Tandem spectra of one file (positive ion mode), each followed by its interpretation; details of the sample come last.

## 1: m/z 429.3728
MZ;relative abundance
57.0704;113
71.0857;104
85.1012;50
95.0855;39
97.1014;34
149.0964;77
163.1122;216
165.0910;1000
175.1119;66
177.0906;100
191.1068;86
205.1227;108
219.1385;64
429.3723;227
The ion is C29H49O2+. Likely class: Prenol lipids. (p = 0.99). Retention 9.7 min.
Annotated peaks: 57.0704 C4H9+; 71.0857 C5H11+; 85.1012 C6H13+; 149.0964 C10H13O+; 163.1122 C11H15O+; 165.0910 C10H13O2+; 175.1119 C12H15O+; 177.0906 C11H13O2+; 191.1068 C12H15O2+; 205.1227 C13H17O2+; 219.1385 C14H19O2+; 429.3723 C29H49O2+ (precursor)
Possible structures (probability): Cc1c(C)c2c(c(C)c1O)C=CC(C)(CCCC(C)CCCC(C)CCCC(C)C)O2 as [M+H]+ (12%); Tocopherylquinone, CC1=C(C)C(=O)C(CCC(C)(O)CCCC(C)CCCC(C)CCCC(C)C)=C(C)C1=O as [M+H-H2O]+ (9%); Cc1c(C)c2c(c(C)c1O)CCC(C)(CCCC(C)CCCC(C)CCCC(C)(C)O)O2 as [M+H-H2O]+ (4%); 13-hydroxy-alpha-tocopherol, Cc1c(C)c2c(c(C)c1O)CCC(C)(CCCC(C)CCCC(C)CCCC(C)CO)O2 as [M+H-H2O]+ (3%); none of these (72%)

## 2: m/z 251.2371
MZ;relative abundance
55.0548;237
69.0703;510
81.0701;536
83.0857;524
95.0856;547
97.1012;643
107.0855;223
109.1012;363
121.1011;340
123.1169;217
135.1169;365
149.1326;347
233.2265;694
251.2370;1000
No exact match. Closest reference: FA 18:1 ([M+H-H2O]+ 265.2526), shifted by -14.0157 (-CH2). Ion formula C17H31O+. Retention 8.1 min.
Annotated peaks: 55.0548 C4H7+; 69.0703 C5H9+; 81.0701 C6H9+; 83.0857 C6H11+; 95.0856 C7H11+; 97.1012 C7H13+; 107.0855 C8H11+; 109.1012 C8H13+; 121.1011 C9H13+; 123.1169 C9H15+; 135.1169 C10H15+; 149.1326 C11H17+; 233.2265 C17H29+ loss of H2O; 251.2370 C17H31O+ (precursor)

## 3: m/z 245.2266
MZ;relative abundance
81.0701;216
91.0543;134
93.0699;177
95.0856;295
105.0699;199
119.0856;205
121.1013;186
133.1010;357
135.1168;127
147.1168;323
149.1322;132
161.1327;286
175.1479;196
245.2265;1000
The ion is C18H29+. (p = 1.00). Retention 8.1 min.
Annotated peaks: 81.0701 C6H9+; 91.0543 C7H7+; 93.0699 C7H9+; 95.0856 C7H11+; 105.0699 C8H9+; 119.0856 C9H11+; 121.1013 C9H13+; 133.1010 C10H13+; 135.1168 C10H15+; 147.1168 C11H15+ loss of C7H14; 149.1322 C11H17+ loss of C7H12; 161.1327 C12H17+ loss of C6H12; 175.1479 C13H19+ loss of C5H10; 245.2265 C18H29+ (precursor)

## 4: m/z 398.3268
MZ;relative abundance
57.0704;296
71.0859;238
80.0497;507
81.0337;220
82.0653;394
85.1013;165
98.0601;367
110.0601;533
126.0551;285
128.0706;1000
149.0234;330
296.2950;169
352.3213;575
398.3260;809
The ion is C23H44NO4+. This ion alone may not settle the call. (p = 0.93). Retention 7.7 min.
Annotated peaks: 57.0704 C4H9+; 71.0859 C5H11+; 80.0497 C5H6N+; 81.0337 C5H5O+; 82.0653 C5H8N+; 85.1013 C6H13+; 98.0601 C5H8NO+; 110.0601 C6H8NO+; 126.0551 C6H8NO2+; 128.0706 C6H10NO2+; 296.2950 C19H38NO+; 352.3213 C22H42NO2+ loss of CH2O2; 398.3260 C23H44NO4+ (precursor)

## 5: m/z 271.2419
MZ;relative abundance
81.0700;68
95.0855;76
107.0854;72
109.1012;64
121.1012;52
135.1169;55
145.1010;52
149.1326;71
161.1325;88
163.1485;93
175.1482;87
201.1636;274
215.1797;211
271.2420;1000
The ion is C20H31+. (p = 1.00). Retention 7.5 min.
Annotated peaks: 81.0700 C6H9+; 95.0855 C7H11+; 107.0854 C8H11+; 109.1012 C8H13+; 121.1012 C9H13+; 135.1169 C10H15+; 145.1010 C11H13+; 149.1326 C11H17+; 161.1325 C12H17+; 163.1485 C12H19+; 175.1482 C13H19+ loss of C7H12; 201.1636 C15H21+ loss of C5H10; 215.1797 C16H23+ loss of C4H8; 271.2420 C20H31+ (precursor)

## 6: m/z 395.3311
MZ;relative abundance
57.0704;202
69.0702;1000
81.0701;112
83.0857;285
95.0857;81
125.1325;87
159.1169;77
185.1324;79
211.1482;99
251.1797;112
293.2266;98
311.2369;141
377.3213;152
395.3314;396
C28H43O+; most likely C28H42O as [M+H]+. No structure assigned. (p = 0.77). Retention 7.6 min.
Annotated peaks: 57.0704 C4H9+; 69.0702 C5H9+; 81.0701 C6H9+; 83.0857 C6H11+; 95.0857 C7H11+; 125.1325 C9H17+; 159.1169 C12H15+; 185.1324 C14H17+; 211.1482 C16H19+; 251.1797 C19H23+; 293.2266 C22H29+; 311.2369 C22H31O+ loss of C6H12; 377.3213 C28H41+ loss of H2O; 395.3314 C28H43O+ (precursor)
Possible structures (probability): CC(C)C(C)C=CC(C)C1CC=C2C3=C(CCC21C)C1(C)CCC(O)CC1=CC3 as [M+H]+ (22%); Cerevisterol, CC(C)C(C)C=CC(C)C1CCC2C3=CC(O)C4(O)CC(O)CCC4(C)C3CCC21C as [M+H-2H2O]+ (14%); none of these (64%)

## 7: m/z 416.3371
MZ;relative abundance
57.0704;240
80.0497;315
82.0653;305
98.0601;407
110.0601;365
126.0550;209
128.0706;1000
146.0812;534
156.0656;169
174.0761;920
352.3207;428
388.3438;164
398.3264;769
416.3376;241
The ion is C23H46NO5+. (p = 0.98). Retention 7.7 min.
Annotated peaks: 57.0704 C4H9+; 80.0497 C5H6N+; 82.0653 C5H8N+; 98.0601 C5H8NO+; 110.0601 C6H8NO+; 126.0550 C6H8NO2+; 128.0706 C6H10NO2+; 146.0812 C6H12NO3+; 156.0656 C7H10NO3+; 174.0761 C7H12NO4+; 352.3207 C22H42NO2+ loss of CH2O2 + H2O; 398.3264 C23H44NO4+ loss of H2O; 416.3376 C23H46NO5+ (precursor)

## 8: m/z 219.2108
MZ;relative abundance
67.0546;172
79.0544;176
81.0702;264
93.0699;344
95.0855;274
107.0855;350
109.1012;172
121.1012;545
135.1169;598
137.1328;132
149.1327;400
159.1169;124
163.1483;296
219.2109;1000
The ion is C16H27+. (p = 1.00). Retention 7.8 min.
Annotated peaks: 67.0546 C5H7+; 79.0544 C6H7+; 81.0702 C6H9+; 93.0699 C7H9+; 95.0855 C7H11+; 107.0855 C8H11+; 109.1012 C8H13+; 121.1012 C9H13+ loss of C7H14; 135.1169 C10H15+ loss of C6H12; 137.1328 C10H17+ loss of C6H10; 149.1327 C11H17+ loss of C5H10; 163.1483 C12H19+ loss of C4H8; 219.2109 C16H27+ (precursor)

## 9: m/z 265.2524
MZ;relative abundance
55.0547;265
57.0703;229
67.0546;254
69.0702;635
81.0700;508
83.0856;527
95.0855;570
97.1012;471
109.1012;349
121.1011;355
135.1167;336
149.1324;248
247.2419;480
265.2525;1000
The ion is C18H33O+. (p = 1.00). Retention 8.4 min.
Annotated peaks: 55.0547 C4H7+; 57.0703 C4H9+; 67.0546 C5H7+; 69.0702 C5H9+; 81.0700 C6H9+; 83.0856 C6H11+; 95.0855 C7H11+; 97.1012 C7H13+; 109.1012 C8H13+; 121.1011 C9H13+; 135.1167 C10H15+; 149.1324 C11H17+; 247.2419 C18H31+ loss of H2O; 265.2525 C18H33O+ (precursor)

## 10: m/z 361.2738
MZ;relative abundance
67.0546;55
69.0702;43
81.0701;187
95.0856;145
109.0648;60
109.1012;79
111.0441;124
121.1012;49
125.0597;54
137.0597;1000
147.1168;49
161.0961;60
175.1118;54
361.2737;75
The ion is C23H37O3+. (p = 0.99). Retention 7.8 min.
Annotated peaks: 67.0546 C5H7+; 69.0702 C5H9+; 81.0701 C6H9+; 95.0856 C7H11+; 109.0648 C7H9O+; 109.1012 C8H13+; 111.0441 C6H7O2+; 121.1012 C9H13+; 125.0597 C7H9O2+; 137.0597 C8H9O2+; 147.1168 C11H15+; 161.0961 C11H13O+; 175.1118 C12H15O+; 361.2737 C23H37O3+ (precursor)

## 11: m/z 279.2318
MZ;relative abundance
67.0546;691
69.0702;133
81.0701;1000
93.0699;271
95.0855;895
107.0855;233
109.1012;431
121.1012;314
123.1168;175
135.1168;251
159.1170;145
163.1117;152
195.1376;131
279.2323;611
The ion is C18H31O2+. (p = 1.00). Retention 7.5 min.
Annotated peaks: 67.0546 C5H7+; 69.0702 C5H9+; 81.0701 C6H9+; 93.0699 C7H9+; 95.0855 C7H11+; 107.0855 C8H11+; 109.1012 C8H13+; 121.1012 C9H13+; 123.1168 C9H15+; 135.1168 C10H15+; 163.1117 C11H15O+; 195.1376 C12H19O2+ loss of C6H12; 279.2323 C18H31O2+ (precursor)

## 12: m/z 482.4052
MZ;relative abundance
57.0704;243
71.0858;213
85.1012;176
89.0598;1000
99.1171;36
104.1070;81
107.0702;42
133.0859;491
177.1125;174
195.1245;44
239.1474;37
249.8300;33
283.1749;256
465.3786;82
C25H56NO7+; most likely C25H52O7 as [M+NH4]+. No structure assigned. (p = 0.99). Retention 7.4 min.
Annotated peaks: 57.0704 C4H9+; 71.0858 C5H11+; 85.1012 C6H13+; 107.0702 C4H11O3+; 283.1749 C12H27O7+; 465.3786 C25H53O7+ loss of NH3
Possible structures for C25H52O7 [M+NH4]+ (probability): CCCCCCCCCCCCCOCCOCCOCCOCCOCCOCCO (30%); CC(C)CCCCCCCCCCOCCOCCOCCOCCOCCOCCO (11%); none of these (59%)

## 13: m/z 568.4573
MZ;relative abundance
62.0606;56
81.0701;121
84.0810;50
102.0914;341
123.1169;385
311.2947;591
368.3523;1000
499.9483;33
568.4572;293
The ion is C33H62NO6+. Likely class: Fatty Acyls. (p = 0.99). Retention 8.1 min.
Annotated peaks: 62.0606 C2H8NO+; 81.0701 C6H9+; 84.0810 C5H10N+; 102.0914 C5H12NO+; 123.1169 C9H15+; 311.2947 C20H39O2+; 368.3523 C23H46NO2+; 568.4572 C33H62NO6+ (precursor)

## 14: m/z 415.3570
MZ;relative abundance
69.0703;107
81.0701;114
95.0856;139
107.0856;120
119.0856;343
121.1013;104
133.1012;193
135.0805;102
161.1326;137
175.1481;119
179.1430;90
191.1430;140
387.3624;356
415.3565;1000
The ion is C28H47O2+. (p = 0.98). Retention 7.9 min.
Annotated peaks: 69.0703 C5H9+; 81.0701 C6H9+; 95.0856 C7H11+; 107.0856 C8H11+; 119.0856 C9H11+; 121.1013 C9H13+; 133.1012 C10H13+; 135.0805 C9H11O+; 161.1326 C12H17+; 175.1481 C13H19+; 179.1430 C12H19O+; 191.1430 C13H19O+; 387.3624 C27H47O+ loss of CO; 415.3565 C28H47O2+ (precursor)

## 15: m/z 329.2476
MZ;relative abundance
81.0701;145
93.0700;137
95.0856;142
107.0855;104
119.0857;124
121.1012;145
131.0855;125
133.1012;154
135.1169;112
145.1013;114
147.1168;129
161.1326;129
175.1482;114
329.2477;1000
The ion is C22H33O2+. Likely class: Fatty Acyls. (p = 1.00). Retention 7.8 min.
Annotated peaks: 81.0701 C6H9+; 93.0700 C7H9+; 95.0856 C7H11+; 107.0855 C8H11+; 119.0857 C9H11+; 121.1012 C9H13+; 131.0855 C10H11+; 133.1012 C10H13+; 135.1169 C10H15+; 145.1013 C11H13+; 147.1168 C11H15+; 161.1326 C12H17+; 175.1482 C13H19+; 329.2477 C22H33O2+ (precursor)

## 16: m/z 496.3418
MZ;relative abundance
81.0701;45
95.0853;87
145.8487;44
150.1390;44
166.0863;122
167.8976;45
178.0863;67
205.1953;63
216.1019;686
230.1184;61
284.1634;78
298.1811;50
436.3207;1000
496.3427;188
The ion is C31H46NO4+. (p = 1.00). Retention 8.5 min.
Annotated peaks: 81.0701 C6H9+; 95.0853 C7H11+; 166.0863 C9H12NO2+; 178.0863 C10H12NO2+; 205.1953 C15H25+; 216.1019 C13H14NO2+; 230.1184 C14H16NO2+; 298.1811 C19H24NO2+; 436.3207 C29H42NO2+ loss of C2H4O2; 496.3427 C31H46NO4+ (precursor)

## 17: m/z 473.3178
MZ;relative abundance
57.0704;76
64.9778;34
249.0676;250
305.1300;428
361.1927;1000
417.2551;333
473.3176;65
C29H46O3P+; most likely C29H45O3P as [M+H]+. No structure assigned. (p = 0.92). Retention 9.1 min.
Annotated peaks: 57.0704 C4H9+; 249.0676 C13H14O3P+; 305.1300 C17H22O3P+; 361.1927 C21H30O3P+; 417.2551 C25H38O3P+ loss of C4H8; 473.3176 C29H46O3P+ (precursor)
Possible structures for C29H45O3P [M+H]+ (probability): CC(C)(C)c1ccc(OP(C)(=O)Oc2ccc(C(C)(C)C)cc2C(C)(C)C)c(C(C)(C)C)c1 (25%); bis(2,4-ditert-butylphenyl) methyl phosphite, COP(Oc1ccc(C(C)(C)C)cc1C(C)(C)C)Oc1ccc(C(C)(C)C)cc1C(C)(C)C (14%); Cc1cc(C(C)(C)C)c(OP(O)Oc2ccc(C(C)(C)C)cc2C(C)(C)C)c(C(C)(C)C)c1 (11%); none of these (50%)

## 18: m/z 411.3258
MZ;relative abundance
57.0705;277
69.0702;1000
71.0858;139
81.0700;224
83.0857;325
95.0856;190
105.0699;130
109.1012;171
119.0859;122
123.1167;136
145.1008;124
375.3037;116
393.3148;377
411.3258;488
The ion is C28H43O2+. (p = 1.00). Retention 7.7 min.
Annotated peaks: 57.0705 C4H9+; 69.0702 C5H9+; 71.0858 C5H11+; 81.0700 C6H9+; 83.0857 C6H11+; 95.0856 C7H11+; 105.0699 C8H9+; 109.1012 C8H13+; 119.0859 C9H11+; 123.1167 C9H15+; 145.1008 C11H13+; 375.3037 C28H39+ loss of 2 H2O; 393.3148 C28H41O+ loss of H2O; 411.3258 C28H43O2+ (precursor)

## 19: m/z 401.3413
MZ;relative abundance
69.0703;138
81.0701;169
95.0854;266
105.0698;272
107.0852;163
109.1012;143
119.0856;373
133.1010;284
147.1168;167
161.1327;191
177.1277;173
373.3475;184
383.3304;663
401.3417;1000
The ion is C27H45O2+. (p = 1.00). Retention 8.5 min.
Annotated peaks: 69.0703 C5H9+; 81.0701 C6H9+; 95.0854 C7H11+; 105.0698 C8H9+; 107.0852 C8H11+; 109.1012 C8H13+; 119.0856 C9H11+; 133.1010 C10H13+; 147.1168 C11H15+; 161.1327 C12H17+; 177.1277 C12H17O+; 373.3475 C26H45O+ loss of CO; 383.3304 C27H43O+ loss of H2O; 401.3417 C27H45O2+ (precursor)

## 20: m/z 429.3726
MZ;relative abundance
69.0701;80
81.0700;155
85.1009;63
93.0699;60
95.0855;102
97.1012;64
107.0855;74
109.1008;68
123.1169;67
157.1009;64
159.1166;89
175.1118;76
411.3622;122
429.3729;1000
The ion is C29H49O2+. (p = 1.00). Retention 9.3 min.
Annotated peaks: 69.0701 C5H9+; 81.0700 C6H9+; 85.1009 C6H13+; 93.0699 C7H9+; 95.0855 C7H11+; 97.1012 C7H13+; 107.0855 C8H11+; 109.1008 C8H13+; 123.1169 C9H15+; 157.1009 C12H13+; 159.1166 C12H15+; 175.1118 C12H15O+; 411.3622 C29H47O+ loss of H2O; 429.3729 C29H49O2+ (precursor)

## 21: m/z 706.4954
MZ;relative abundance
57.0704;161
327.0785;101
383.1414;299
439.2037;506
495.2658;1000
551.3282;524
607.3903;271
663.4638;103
Unassigned. Retention 10.6 min.

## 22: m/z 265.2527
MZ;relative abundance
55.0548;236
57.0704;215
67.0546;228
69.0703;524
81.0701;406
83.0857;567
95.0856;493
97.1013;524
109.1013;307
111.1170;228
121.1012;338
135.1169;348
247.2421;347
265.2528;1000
The ion is C18H33O+. (p = 1.00). Retention 7.9 min.
Annotated peaks: 55.0548 C4H7+; 57.0704 C4H9+; 67.0546 C5H7+; 69.0703 C5H9+; 81.0701 C6H9+; 83.0857 C6H11+; 95.0856 C7H11+; 97.1013 C7H13+; 109.1013 C8H13+; 111.1170 C8H15+; 121.1012 C9H13+; 135.1169 C10H15+; 247.2421 C18H31+ loss of H2O; 265.2528 C18H33O+ (precursor)

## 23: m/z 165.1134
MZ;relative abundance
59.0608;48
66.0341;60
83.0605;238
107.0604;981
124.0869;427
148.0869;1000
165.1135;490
The ion is C8H13N4+. (p = 1.00). Retention 11.8 min.
Annotated peaks: 59.0608 C2H7N2+; 66.0341 C4H4N+ loss of C4H9N3; 83.0605 C4H7N2+ loss of C4H6N2; 107.0604 C6H7N2+ loss of C2H6N2; 124.0869 C6H10N3+ loss of C2H3N; 148.0869 C8H10N3+ loss of NH3; 165.1135 C8H13N4+ (precursor)

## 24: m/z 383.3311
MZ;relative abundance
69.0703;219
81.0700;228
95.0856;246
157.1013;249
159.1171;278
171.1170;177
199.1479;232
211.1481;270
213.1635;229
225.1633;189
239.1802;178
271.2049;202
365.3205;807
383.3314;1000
The ion is C27H43O+. Likely class: Steroids and steroid derivatives. (p = 1.00). Retention 7.6 min.
Annotated peaks: 69.0703 C5H9+; 81.0700 C6H9+; 95.0856 C7H11+; 157.1013 C12H13+; 159.1171 C12H15+; 171.1170 C13H15+; 199.1479 C15H19+; 211.1481 C16H19+; 213.1635 C16H21+; 225.1633 C17H21+; 239.1802 C18H23+; 271.2049 C19H27O+; 365.3205 C27H41+ loss of H2O; 383.3314 C27H43O+ (precursor)

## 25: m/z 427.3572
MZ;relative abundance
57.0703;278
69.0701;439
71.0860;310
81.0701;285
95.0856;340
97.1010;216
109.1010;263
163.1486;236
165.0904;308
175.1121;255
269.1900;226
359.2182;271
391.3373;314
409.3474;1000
The ion is C29H47O2+. (p = 0.98). Retention 8.2 min.
Annotated peaks: 57.0703 C4H9+; 69.0701 C5H9+; 71.0860 C5H11+; 81.0701 C6H9+; 95.0856 C7H11+; 97.1010 C7H13+; 109.1010 C8H13+; 163.1486 C12H19+; 165.0904 C10H13O2+; 175.1121 C12H15O+; 269.1900 C19H25O+; 409.3474 C29H45O+ loss of H2O

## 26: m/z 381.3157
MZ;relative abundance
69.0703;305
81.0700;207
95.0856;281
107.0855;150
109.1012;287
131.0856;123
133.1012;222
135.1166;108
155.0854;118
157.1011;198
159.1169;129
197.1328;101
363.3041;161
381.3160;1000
Tentative composition C27H41O+. (p = 0.87). Retention 8.0 min.
Annotated peaks: 69.0703 C5H9+; 81.0700 C6H9+; 95.0856 C7H11+; 107.0855 C8H11+; 109.1012 C8H13+; 131.0856 C10H11+; 133.1012 C10H13+; 135.1166 C10H15+; 155.0854 C12H11+; 157.1011 C12H13+; 159.1169 C12H15+; 197.1328 C15H17+; 363.3041 C27H39+ loss of H2O; 381.3160 C27H41O+ (precursor)
Possible structures (probability): epoxy-7alpha-hydroxycholesterol, CC(CCC1OC1(C)C)C1CCC2C3C(O)C=C4CC(O)CCC4(C)C3CCC12C as [M+H-2H2O]+ (15%); Secalciferol, C=C1CCC(O)CC1=CC=C1CCCC2(C)C1CCC2C(C)CCC(O)C(C)(C)O as [M+H-2H2O]+ (8%); CCC(C=CC1(C)C2CCC3C4CC=C5CC(O)CCC56C(CC321)C46)C(C)C as [M+H]+ (8%); C=C(C)C=CCC(C)C1CCC2C3CC=C4CC(O)CCC4(C)C3=CCC12C as [M+H]+ (7%); Tacalcitol, C=C1C(=CC=C2CCCC3(C)C2CCC3C(C)CCC(O)C(C)C)CC(O)CC1O as [M+H-2H2O]+ (6%); none of these (56%)

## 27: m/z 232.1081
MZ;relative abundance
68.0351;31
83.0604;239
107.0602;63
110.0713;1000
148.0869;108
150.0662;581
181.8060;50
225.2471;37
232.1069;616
The ion is C12H14N3O2+. (p = 0.99). Retention 9.2 min.
Annotated peaks: 83.0604 C4H7N2+; 107.0602 C6H7N2+; 110.0713 C5H8N3+; 148.0869 C8H10N3+ loss of C4H4O2; 150.0662 C7H8N3O+ loss of C5H6O; 232.1069 C12H14N3O2+ (precursor)

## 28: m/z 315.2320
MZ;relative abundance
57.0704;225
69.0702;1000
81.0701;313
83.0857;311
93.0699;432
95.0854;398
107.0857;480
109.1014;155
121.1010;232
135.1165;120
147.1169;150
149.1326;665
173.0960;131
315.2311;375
The ion is C21H31O2+. (p = 1.00). Retention 7.5 min.
Annotated peaks: 57.0704 C4H9+; 69.0702 C5H9+; 81.0701 C6H9+; 83.0857 C6H11+; 93.0699 C7H9+; 95.0854 C7H11+; 107.0857 C8H11+; 109.1014 C8H13+; 121.1010 C9H13+; 135.1165 C10H15+; 147.1169 C11H15+; 149.1326 C11H17+; 173.0960 C12H13O+; 315.2311 C21H31O2+ (precursor)

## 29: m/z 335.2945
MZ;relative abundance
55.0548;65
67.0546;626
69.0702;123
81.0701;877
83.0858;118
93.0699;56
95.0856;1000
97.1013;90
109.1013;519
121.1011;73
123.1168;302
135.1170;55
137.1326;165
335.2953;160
The ion is C22H39O2+. (p = 1.00). Retention 7.6 min.
Annotated peaks: 55.0548 C4H7+; 67.0546 C5H7+; 69.0702 C5H9+; 81.0701 C6H9+; 83.0858 C6H11+; 93.0699 C7H9+; 95.0856 C7H11+; 97.1013 C7H13+; 109.1013 C8H13+; 121.1011 C9H13+; 123.1168 C9H15+; 135.1170 C10H15+; 137.1326 C10H17+; 335.2953 C22H39O2+ (precursor)

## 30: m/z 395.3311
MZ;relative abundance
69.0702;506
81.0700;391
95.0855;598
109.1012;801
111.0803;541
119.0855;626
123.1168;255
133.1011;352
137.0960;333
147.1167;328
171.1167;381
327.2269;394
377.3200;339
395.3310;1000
The ion is C28H43O+. (p = 1.00). Retention 8.4 min.
Annotated peaks: 69.0702 C5H9+; 81.0700 C6H9+; 95.0855 C7H11+; 109.1012 C8H13+; 111.0803 C7H11O+; 119.0855 C9H11+; 123.1168 C9H15+; 133.1011 C10H13+; 137.0960 C9H13O+; 147.1167 C11H15+; 171.1167 C13H15+; 377.3200 C28H41+ loss of H2O; 395.3310 C28H43O+ (precursor)
Possible structures (probability): ergosta-5,7,22,24(28)-tetraen-3beta-ol, C=C(C=CC(C)C1CCC2C3=CC=C4CC(O)CCC4(C)C3CCC21C)C(C)C as [M+H]+ (4%); C=C(C)C(C)(O)C=CC(C)C1CCC2C(=CC=C3CC(O)CCC3C)CCCC21C as [M+H-H2O]+ (4%); C=C1CCC(O)CC1=CC=C1CCCC2(C)C1CCC2C(C)CC=C(C)C(C)(C)O as [M+H-H2O]+ (4%); none of these (88%)

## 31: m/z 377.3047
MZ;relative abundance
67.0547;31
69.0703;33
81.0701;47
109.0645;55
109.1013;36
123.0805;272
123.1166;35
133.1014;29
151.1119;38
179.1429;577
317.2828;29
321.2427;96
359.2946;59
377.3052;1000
The ion is C24H41O3+. (p = 0.99). Retention 8.6 min.
Annotated peaks: 67.0547 C5H7+; 69.0703 C5H9+; 81.0701 C6H9+; 109.0645 C7H9O+; 109.1013 C8H13+; 123.0805 C8H11O+; 123.1166 C9H15+; 133.1014 C10H13+; 151.1119 C10H15O+; 179.1429 C12H19O+; 321.2427 C20H33O3+ loss of C4H8; 359.2946 C24H39O2+ loss of H2O; 377.3052 C24H41O3+ (precursor)

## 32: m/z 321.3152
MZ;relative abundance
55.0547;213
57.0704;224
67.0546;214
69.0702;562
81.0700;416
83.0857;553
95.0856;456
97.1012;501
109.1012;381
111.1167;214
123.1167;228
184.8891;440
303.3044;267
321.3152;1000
The ion is C22H41O+. (p = 1.00). Retention 9.1 min.
Annotated peaks: 55.0547 C4H7+; 57.0704 C4H9+; 67.0546 C5H7+; 69.0702 C5H9+; 81.0700 C6H9+; 83.0857 C6H11+; 95.0856 C7H11+; 97.1012 C7H13+; 109.1012 C8H13+; 111.1167 C8H15+; 123.1167 C9H15+; 303.3044 C22H39+ loss of H2O; 321.3152 C22H41O+ (precursor)

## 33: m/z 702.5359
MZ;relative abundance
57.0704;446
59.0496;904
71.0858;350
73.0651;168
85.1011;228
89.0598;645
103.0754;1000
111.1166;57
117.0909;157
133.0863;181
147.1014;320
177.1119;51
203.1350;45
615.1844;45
C35H76NO12+; most likely C35H72O12 as [M+NH4]+. No structure assigned. Likely class: Organooxygen compounds. (p = 0.98). Retention 7.5 min.
Annotated peaks: 57.0704 C4H9+; 59.0496 C3H7O+; 71.0858 C5H11+; 73.0651 C4H9O+; 85.1011 C6H13+; 89.0598 C4H9O2+; 103.0754 C5H11O2+; 111.1166 C8H15+; 117.0909 C6H13O2+; 133.0863 C6H13O3+; 147.1014 C7H15O3+; 177.1119 C8H17O4+
Possible structures for C35H72O12 [M+NH4]+ (probability): CCCCCCCCCCCCOCCOCCOCCOCCOCCOCCOCCOCCOCCOCCOCCOC (50%); none of these (50%)

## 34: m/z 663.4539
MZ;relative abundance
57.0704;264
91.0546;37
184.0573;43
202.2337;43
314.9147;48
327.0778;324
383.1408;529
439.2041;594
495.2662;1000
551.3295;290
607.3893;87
Unassigned. Retention 10.6 min.

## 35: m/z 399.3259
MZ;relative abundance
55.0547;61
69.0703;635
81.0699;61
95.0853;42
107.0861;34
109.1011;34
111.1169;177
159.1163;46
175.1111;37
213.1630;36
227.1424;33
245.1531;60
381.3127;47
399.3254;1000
The ion is C27H43O2+. Likely class: Steroids and steroid derivatives. (p = 1.00). Retention 8.6 min.
Annotated peaks: 55.0547 C4H7+; 69.0703 C5H9+; 81.0699 C6H9+; 95.0853 C7H11+; 107.0861 C8H11+; 109.1011 C8H13+; 111.1169 C8H15+; 159.1163 C12H15+; 175.1111 C12H15O+; 213.1630 C16H21+; 227.1424 C16H19O+; 245.1531 C16H21O2+; 399.3254 C27H43O2+ (precursor)

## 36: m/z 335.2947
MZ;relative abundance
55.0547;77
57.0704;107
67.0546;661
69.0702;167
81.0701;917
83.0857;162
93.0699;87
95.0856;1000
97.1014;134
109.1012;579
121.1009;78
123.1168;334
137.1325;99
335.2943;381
The ion is C22H39O2+. (p = 1.00). Retention 8.1 min.
Annotated peaks: 55.0547 C4H7+; 57.0704 C4H9+; 67.0546 C5H7+; 69.0702 C5H9+; 81.0701 C6H9+; 83.0857 C6H11+; 93.0699 C7H9+; 95.0856 C7H11+; 97.1014 C7H13+; 109.1012 C8H13+; 121.1009 C9H13+; 123.1168 C9H15+; 137.1325 C10H17+; 335.2943 C22H39O2+ (precursor)

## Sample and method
Source given for the study: environmental samples
Mass spectrometer: Q Exactive
Method: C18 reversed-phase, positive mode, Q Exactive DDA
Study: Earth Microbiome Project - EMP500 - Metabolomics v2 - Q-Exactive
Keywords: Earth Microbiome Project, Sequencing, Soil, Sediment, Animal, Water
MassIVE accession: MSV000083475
